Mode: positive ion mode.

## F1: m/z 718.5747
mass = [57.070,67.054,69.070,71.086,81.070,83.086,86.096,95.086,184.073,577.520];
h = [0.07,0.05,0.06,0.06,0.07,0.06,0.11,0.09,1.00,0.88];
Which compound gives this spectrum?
Fragment formulas: 577.520 C37H69O4+, 184.073 C5H15NO4P+, 95.086 C7H11+, 86.096 C5H12N+. [M+H]+ of PC O-32:1, C40H80NO7P (rule-based lipid annotation). tR 24.1 min.

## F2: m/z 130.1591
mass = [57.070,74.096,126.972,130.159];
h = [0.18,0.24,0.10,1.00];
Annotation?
Fragment formulas: 74.096 C4H12N+, 57.070 C4H9+. The ion is C8H20N+. Class: Organonitrogen compounds. Estimated probability 1.00. tR 24.2 min.

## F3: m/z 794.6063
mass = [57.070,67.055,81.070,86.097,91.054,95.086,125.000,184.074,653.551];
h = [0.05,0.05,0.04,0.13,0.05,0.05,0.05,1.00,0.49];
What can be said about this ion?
Level 3: PC O-38:5 | C46H84NO7P | [M+H]+. tR 24.2 min.

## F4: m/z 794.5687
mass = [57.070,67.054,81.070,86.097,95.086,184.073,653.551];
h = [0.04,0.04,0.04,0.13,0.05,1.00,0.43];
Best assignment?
The ion is C45H81NO8P+. Class: Glycerophospholipids. Estimated probability 0.95. tR 24.1 min.

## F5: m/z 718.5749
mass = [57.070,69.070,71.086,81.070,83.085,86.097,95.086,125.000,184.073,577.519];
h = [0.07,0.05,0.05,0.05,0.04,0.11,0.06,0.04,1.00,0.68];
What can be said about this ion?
Level 3: PC O-32:1 | C40H80NO7P | [M+H]+. tR 23.9 min.

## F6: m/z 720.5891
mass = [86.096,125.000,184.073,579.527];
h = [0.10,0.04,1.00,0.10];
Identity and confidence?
Peaks explained: 184.073 C5H15NO4P+, 125.000 C2H6O4P+, 86.096 C5H12N+. Level 3: PC O-32:0 | C40H82NO7P | [M+H]+. tR 23.9 min.

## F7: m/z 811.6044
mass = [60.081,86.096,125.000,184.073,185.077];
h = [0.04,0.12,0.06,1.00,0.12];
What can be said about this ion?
Unassigned. tR 24.2 min.

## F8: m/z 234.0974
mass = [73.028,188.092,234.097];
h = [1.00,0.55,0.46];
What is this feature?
Fragments: 188.092 C8H14NO4+, 73.028 C3H5O2+. The ion is C9H16NO6+. Class: Carboxylic acids and derivatives. Estimated probability 0.99. tR 24.0 min.
Candidates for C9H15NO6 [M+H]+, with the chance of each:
0.42 2-[bis(2-formyloxyethyl)amino]ethyl formate, O=COCCN(CCOC=O)CCOC=O
0.05 3-[bis(2-formyloxyethyl)amino]propanoic acid, O=COCCN(CCOC=O)CCC(=O)O
0.04 3-[bis(2-carboxyethyl)amino]propanoic acid, O=C(O)CCN(CCC(=O)O)CCC(=O)O
0.49 not listed

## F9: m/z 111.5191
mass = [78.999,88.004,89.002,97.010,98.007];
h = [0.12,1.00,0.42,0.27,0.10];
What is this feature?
Unknown. tR 24.0 min.

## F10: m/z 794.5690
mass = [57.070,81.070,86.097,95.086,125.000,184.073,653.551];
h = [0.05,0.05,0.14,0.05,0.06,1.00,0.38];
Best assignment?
The ion is C45H81NO8P+. Class: Glycerophospholipids. Estimated probability 0.95. tR 24.0 min.

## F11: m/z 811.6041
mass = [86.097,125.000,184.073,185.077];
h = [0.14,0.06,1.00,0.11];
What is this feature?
No confident match or formula. tR 24.1 min.

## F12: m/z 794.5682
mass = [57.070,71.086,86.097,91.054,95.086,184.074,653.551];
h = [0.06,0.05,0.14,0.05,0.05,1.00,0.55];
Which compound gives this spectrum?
Fragment formulas: 653.551 C43H73O4+, 184.074 C5H15NO4P+, 86.097 C5H12N+, 57.070 C4H9+. The ion is C45H81NO8P+. Class: Glycerophospholipids. Estimated probability 0.95. tR 24.2 min.

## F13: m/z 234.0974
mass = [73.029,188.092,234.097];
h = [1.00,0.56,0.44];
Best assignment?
Peaks explained: 188.092 C8H14NO4+, 73.029 C3H5O2+. The ion is C9H16NO6+. Class: Carboxylic acids and derivatives. Estimated probability 0.99. tR 24.2 min.
Candidates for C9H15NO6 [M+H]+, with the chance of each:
0.42 2-[bis(2-formyloxyethyl)amino]ethyl formate, O=COCCN(CCOC=O)CCOC=O
0.05 3-[bis(2-formyloxyethyl)amino]propanoic acid, O=COCCN(CCOC=O)CCC(=O)O
0.04 3-[bis(2-carboxyethyl)amino]propanoic acid, O=C(O)CCN(CCC(=O)O)CCC(=O)O
0.49 not listed

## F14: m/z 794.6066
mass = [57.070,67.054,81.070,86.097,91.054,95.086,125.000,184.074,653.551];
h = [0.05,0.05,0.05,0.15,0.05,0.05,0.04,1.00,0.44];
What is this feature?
Fragments: 653.551 C43H73O4+, 184.074 C5H15NO4P+. ether phosphatidylcholine; PC O-38:5; C46H84NO7P; [M+H]+. Sum composition; the individual chains are not resolved. tR 24.2 min.

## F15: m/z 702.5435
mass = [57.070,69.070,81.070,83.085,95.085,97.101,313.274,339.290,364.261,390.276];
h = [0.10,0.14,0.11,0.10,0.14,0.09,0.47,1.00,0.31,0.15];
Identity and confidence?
The ion is C39H77NO7P+. Class: Glycerophospholipids. Estimated probability 1.00. tR 24.0 min.

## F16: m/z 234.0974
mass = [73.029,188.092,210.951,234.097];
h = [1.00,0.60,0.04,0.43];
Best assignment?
Main product ions: 188.092 C8H14NO4+, 73.029 C3H5O2+. The ion is C9H16NO6+. Class: Carboxylic acids and derivatives. Estimated probability 0.99. tR 24.3 min.
Candidates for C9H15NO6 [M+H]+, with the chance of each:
0.42 2-[bis(2-formyloxyethyl)amino]ethyl formate, O=COCCN(CCOC=O)CCOC=O
0.05 3-[bis(2-formyloxyethyl)amino]propanoic acid, O=COCCN(CCOC=O)CCC(=O)O
0.04 3-[bis(2-carboxyethyl)amino]propanoic acid, O=C(O)CCN(CCC(=O)O)CCC(=O)O
0.49 not listed

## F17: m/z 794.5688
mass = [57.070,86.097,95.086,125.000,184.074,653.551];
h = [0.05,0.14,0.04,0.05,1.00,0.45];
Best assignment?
The ion is C45H81NO8P+. Class: Glycerophospholipids. Estimated probability 0.95. tR 24.2 min.

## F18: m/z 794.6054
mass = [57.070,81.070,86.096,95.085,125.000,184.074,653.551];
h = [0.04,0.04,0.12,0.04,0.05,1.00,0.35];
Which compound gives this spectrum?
Fragment formulas: 653.551 C43H73O4+, 184.074 C5H15NO4P+. [M+H]+ of PC O-38:5, C46H84NO7P (rule-based lipid annotation). tR 24.0 min.

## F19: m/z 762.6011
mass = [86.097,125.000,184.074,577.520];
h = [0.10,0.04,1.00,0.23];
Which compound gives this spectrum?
Lipid: PC 34:0 (C42H84NO8P, [M+H]+). Sum composition; the individual chains are not resolved. tR 24.0 min.

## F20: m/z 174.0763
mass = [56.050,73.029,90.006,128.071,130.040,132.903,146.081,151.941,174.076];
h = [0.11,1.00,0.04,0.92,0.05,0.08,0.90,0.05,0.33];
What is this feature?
The ion is C7H12NO4+. Estimated probability 0.98. tR 23.9 min.

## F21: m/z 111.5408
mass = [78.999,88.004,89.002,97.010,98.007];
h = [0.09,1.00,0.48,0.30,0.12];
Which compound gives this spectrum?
Unassigned. tR 24.1 min.

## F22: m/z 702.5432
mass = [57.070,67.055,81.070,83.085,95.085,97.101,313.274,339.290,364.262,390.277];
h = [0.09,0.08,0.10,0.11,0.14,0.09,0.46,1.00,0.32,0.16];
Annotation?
The ion is C39H77NO7P+. Class: Glycerophospholipids. Estimated probability 1.00. tR 24.0 min.

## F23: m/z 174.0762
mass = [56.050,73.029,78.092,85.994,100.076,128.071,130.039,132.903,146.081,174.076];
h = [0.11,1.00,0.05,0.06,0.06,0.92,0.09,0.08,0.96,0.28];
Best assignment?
Fragment formulas: 146.081 C6H12NO3+, 128.071 C6H10NO2+, 73.029 C3H5O2+. The ion is C7H12NO4+. Estimated probability 0.98. tR 24.1 min.

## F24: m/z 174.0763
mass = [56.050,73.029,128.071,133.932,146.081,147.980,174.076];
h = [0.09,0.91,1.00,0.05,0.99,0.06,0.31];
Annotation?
Peaks explained: 146.081 C6H12NO3+, 128.071 C6H10NO2+, 73.029 C3H5O2+, 56.050 C3H6N+. The ion is C7H12NO4+. Estimated probability 0.98. tR 24.2 min.

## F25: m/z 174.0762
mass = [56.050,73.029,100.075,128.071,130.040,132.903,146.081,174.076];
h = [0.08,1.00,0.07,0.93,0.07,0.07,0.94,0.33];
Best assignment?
The ion is C7H12NO4+. Estimated probability 0.98. tR 24.1 min.

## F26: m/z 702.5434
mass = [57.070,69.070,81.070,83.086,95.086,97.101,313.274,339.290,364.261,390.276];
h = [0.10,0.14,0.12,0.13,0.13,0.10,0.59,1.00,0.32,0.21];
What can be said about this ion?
The ion is C39H77NO7P+. Class: Glycerophospholipids. Estimated probability 1.00. tR 24.3 min.

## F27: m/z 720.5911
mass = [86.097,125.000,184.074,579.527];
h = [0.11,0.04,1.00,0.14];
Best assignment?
Level 3: PC O-32:0 | C40H82NO7P | [M+H]+. tR 24.2 min.

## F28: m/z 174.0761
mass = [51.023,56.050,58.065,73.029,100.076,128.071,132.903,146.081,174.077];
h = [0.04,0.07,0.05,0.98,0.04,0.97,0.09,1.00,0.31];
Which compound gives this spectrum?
Assigned ions: 146.081 C6H12NO3+, 128.071 C6H10NO2+, 73.029 C3H5O2+, 56.050 C3H6N+. The ion is C7H12NO4+. Estimated probability 0.98. tR 24.0 min.

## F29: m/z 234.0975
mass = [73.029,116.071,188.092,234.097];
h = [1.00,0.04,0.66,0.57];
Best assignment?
The ion is C9H16NO6+. Class: Carboxylic acids and derivatives. Estimated probability 0.99. tR 24.1 min.
Candidates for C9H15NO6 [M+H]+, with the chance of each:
0.42 2-[bis(2-formyloxyethyl)amino]ethyl formate, O=COCCN(CCOC=O)CCOC=O
0.05 3-[bis(2-formyloxyethyl)amino]propanoic acid, O=COCCN(CCOC=O)CCC(=O)O
0.04 3-[bis(2-carboxyethyl)amino]propanoic acid, O=C(O)CCN(CCC(=O)O)CCC(=O)O
0.49 not listed

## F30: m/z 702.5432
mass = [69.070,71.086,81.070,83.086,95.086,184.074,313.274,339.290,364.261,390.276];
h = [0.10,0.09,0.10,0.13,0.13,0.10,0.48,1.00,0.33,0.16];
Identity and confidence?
Fragment formulas: 390.276 C20H41NO4P+, 364.261 C18H39NO4P+, 339.290 C21H39O3+, 313.274 C19H37O3+. The ion is C39H77NO7P+. Class: Glycerophospholipids. Estimated probability 1.00. tR 23.9 min.

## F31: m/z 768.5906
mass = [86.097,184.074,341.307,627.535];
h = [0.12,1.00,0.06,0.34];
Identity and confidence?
Fragment formulas: 627.535 C41H71O4+, 184.074 C5H15NO4P+, 86.097 C5H12N+. [M+H]+ of PC O-36:4, C44H82NO7P (rule-based lipid annotation). tR 24.3 min.

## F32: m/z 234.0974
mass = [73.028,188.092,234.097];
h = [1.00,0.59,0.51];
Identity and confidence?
The ion is C9H16NO6+. Class: Carboxylic acids and derivatives. Estimated probability 0.99. tR 23.9 min.
Candidates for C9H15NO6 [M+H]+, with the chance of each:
0.42 2-[bis(2-formyloxyethyl)amino]ethyl formate, O=COCCN(CCOC=O)CCOC=O
0.05 3-[bis(2-formyloxyethyl)amino]propanoic acid, O=COCCN(CCOC=O)CCC(=O)O
0.04 3-[bis(2-carboxyethyl)amino]propanoic acid, O=C(O)CCN(CCC(=O)O)CCC(=O)O
0.49 not listed

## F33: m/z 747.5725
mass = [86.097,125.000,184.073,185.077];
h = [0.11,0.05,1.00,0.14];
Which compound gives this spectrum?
Unknown. tR 23.9 min.

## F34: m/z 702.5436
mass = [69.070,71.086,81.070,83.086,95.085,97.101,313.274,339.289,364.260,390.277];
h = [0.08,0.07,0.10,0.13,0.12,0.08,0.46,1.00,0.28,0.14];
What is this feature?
The ion is C39H77NO7P+. Class: Glycerophospholipids. Estimated probability 1.00. tR 24.2 min.

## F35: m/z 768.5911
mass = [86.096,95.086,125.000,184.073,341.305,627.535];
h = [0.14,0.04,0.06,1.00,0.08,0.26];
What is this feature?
ether phosphatidylcholine; PC O-36:4; C44H82NO7P; [M+H]+. tR 24.1 min.

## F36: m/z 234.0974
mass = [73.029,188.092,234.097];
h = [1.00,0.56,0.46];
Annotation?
The ion is C9H16NO6+. Class: Carboxylic acids and derivatives. Estimated probability 0.99. tR 24.1 min.
Candidates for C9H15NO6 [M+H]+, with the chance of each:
0.42 2-[bis(2-formyloxyethyl)amino]ethyl formate, O=COCCN(CCOC=O)CCOC=O
0.05 3-[bis(2-formyloxyethyl)amino]propanoic acid, O=COCCN(CCOC=O)CCC(=O)O
0.04 3-[bis(2-carboxyethyl)amino]propanoic acid, O=C(O)CCN(CCC(=O)O)CCC(=O)O
0.49 not listed

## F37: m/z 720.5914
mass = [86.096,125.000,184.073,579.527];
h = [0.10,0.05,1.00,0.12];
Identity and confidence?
Peaks explained: 184.073 C5H15NO4P+, 125.000 C2H6O4P+, 86.096 C5H12N+. Lipid: PC O-32:0 (C40H82NO7P, [M+H]+). tR 24.1 min.

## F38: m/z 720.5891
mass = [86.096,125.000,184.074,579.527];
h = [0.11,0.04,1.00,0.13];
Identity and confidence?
Level 3: PC O-32:0 | C40H82NO7P | [M+H]+. tR 24.1 min.

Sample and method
Mass spectrometer: Q Exactive HF
Preparation in this study: Untargeted LC-MS on Q Exactive HF with data-dependent acquisition, reversed-phase and HILIC, positive mode.
Sample: method: reversed-phase LC, positive mode, DDA; run type: pooled QC
Data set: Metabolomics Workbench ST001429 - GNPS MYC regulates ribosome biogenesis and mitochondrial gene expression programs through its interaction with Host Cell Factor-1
